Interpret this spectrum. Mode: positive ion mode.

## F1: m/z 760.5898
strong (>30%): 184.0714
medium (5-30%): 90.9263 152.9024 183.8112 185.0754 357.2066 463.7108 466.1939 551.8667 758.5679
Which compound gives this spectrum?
Ion formula C42H83NO8P+; adduct and structure open. Likely class: Glycerophospholipids. Confidence 1.00. tR 6.1 min.

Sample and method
Sample origin: Homo sapiens
Mass spectrometer: maXis
Sample: extract: ethyl acetate then methanol; material: sputum; method: LC-MS/MS positive mode, maXis qTOF; clinical group: cystic fibrosis
Dataset: Longitudinal CF Sputum Through Exacerbation UPLC-MS/MS
